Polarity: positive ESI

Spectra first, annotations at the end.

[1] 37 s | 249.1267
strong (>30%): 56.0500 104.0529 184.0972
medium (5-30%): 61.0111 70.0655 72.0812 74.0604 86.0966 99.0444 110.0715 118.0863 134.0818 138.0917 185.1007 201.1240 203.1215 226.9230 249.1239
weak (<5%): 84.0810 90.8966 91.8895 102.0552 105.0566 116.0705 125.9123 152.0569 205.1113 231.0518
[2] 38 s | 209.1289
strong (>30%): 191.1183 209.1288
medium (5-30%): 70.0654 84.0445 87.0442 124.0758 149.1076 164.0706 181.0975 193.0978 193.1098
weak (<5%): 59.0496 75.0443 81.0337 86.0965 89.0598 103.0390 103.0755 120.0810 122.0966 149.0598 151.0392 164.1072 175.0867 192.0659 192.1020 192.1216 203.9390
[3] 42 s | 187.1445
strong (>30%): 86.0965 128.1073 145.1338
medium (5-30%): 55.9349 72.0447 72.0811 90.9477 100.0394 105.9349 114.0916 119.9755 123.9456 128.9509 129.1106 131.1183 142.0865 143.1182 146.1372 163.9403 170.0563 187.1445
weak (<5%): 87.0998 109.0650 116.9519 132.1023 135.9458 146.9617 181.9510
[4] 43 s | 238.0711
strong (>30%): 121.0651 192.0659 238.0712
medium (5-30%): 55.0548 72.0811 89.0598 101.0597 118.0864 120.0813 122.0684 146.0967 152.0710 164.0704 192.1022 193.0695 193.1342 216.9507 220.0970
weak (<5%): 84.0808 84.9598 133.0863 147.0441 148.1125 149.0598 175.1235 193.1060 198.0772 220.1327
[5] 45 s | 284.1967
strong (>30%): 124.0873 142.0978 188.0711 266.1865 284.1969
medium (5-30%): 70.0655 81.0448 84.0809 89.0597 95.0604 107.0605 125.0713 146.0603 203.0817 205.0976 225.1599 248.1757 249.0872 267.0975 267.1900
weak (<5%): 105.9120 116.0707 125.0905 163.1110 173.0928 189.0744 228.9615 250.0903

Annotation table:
1 (249.1267): Tentative: met-val (C10H20N2O3S, [M+H]+), CSCCC(N)C(=O)NC(C(=O)O)C(C)C, or a close isomer.
Peak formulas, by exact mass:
  m/z 56.0500 C3H6N+
  m/z 61.0111 C2H5S+
  m/z 70.0655 C4H8N+
  m/z 72.0812 C4H10N+
  m/z 74.0604 C3H8NO+
  m/z 84.0810 C5H10N+
  m/z 86.0966 C5H12N+
  m/z 104.0529 C4H10NS+
  m/z 116.0705 C5H10NO2+
  m/z 118.0863 C5H12NO2+
  m/z 138.0917 C8H12NO+
  m/z 184.0972 C9H14NO3+ (loss of CH7NS)
  m/z 201.1240 C9H17N2O3+ (loss of CH4S)
  m/z 203.1215 C9H19N2OS+ (loss of CH2O2)
2 (209.1289): Ion formula C11H17N2O2+; adduct and structure open.
Peak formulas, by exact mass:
  m/z 59.0496 C3H7O+
  m/z 70.0654 C4H8N+
  m/z 75.0443 C3H7O2+
  m/z 81.0337 C5H5O+
  m/z 84.0445 C4H6NO+
  m/z 86.0965 C5H12N+
  m/z 87.0442 C4H7O2+
  m/z 103.0755 C5H11O2+
  m/z 120.0810 C8H10N+ (loss of C3H7NO2)
  m/z 122.0966 C8H12N+ (loss of C3H5NO2)
  m/z 124.0758 C7H10NO+ (loss of C4H7NO)
  m/z 149.0598 C9H9O2+ (loss of C2H8N2)
  m/z 149.1076 C9H13N2+ (loss of C2H4O2)
  m/z 164.0706 C9H10NO2+ (loss of C2H7N)
  m/z 164.1072 C10H14NO+ (loss of CH3NO)
  m/z 175.0867 C10H11N2O+ (loss of CH6O)
  m/z 181.0975 C9H13N2O2+ (loss of C2H4)
  m/z 191.1183 C11H15N2O+ (loss of H2O)
  m/z 192.1020 C11H14NO2+ (loss of NH3)
  m/z 193.0978 C10H13N2O2+ (loss of CH4)
  m/z 193.1098 C11H15NO2+•
  m/z 209.1288 C11H17N2O2+ precursor
3 (187.1445): Level 3: C9H18N2O2 | [M+H]+ | N-(5-acetamidopentyl)acetamide or isomer | CC(=O)NCCCCCNC(C)=O.
Peak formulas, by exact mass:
  m/z 72.0447 C3H6NO+
  m/z 86.0965 C5H12N+
  m/z 114.0916 C6H12NO+ (loss of C3H7NO)
  m/z 128.1073 C7H14NO+ (loss of C2H5NO)
  m/z 131.1183 C6H15N2O+ (loss of C3H4O)
  m/z 145.1338 C7H17N2O+ (loss of C2H2O)
  m/z 187.1445 C9H19N2O2+ precursor
4 (238.0711): Likely formula C11H11NO5 ([M+H]+, ion C11H12NO5+). (p = 0.91).
Peak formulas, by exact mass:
  m/z 55.0548 C4H7+
  m/z 101.0597 C5H9O2+
  m/z 120.0813 C8H10N+
  m/z 121.0651 C8H9O+
  m/z 152.0710 C8H10NO2+ (loss of C3H2O3)
  m/z 164.0704 C9H10NO2+ (loss of C2H2O3)
  m/z 192.0659 C10H10NO3+ (loss of CH2O2)
  m/z 238.0712 C11H12NO5+ precursor
5 (284.1967): Likely formula C14H25N3O3 ([M+H]+, ion C14H26N3O3+).
Peak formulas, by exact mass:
  m/z 70.0655 C4H8N+
  m/z 81.0448 C4H5N2+
  m/z 84.0809 C5H10N+
  m/z 95.0604 C5H7N2+
  m/z 107.0605 C6H7N2+
  m/z 124.0873 C6H10N3+
  m/z 125.0713 C6H9N2O+
  m/z 142.0978 C6H12N3O+
  m/z 146.0603 C9H8NO+
  m/z 173.0928 C7H13N2O3+
  m/z 225.1599 C12H21N2O2+ (loss of C2H5NO)
  m/z 248.1757 C14H22N3O+ (loss of 2 H2O)
  m/z 266.1865 C14H24N3O2+ (loss of H2O)
  m/z 284.1969 C14H26N3O3+ precursor
Structure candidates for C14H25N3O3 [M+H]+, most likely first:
  6% CCCCCC(O)CC(=O)NC(CO)Cc1cnc[nH]1 (in silico)
  3% O=C(CCCCCCCO)NC(CO)Cc1cnc[nH]1 (in silico)
  3% CCC(O)CCCCC(=O)NC(CO)Cc1cnc[nH]1 (in silico)
  88% none of these
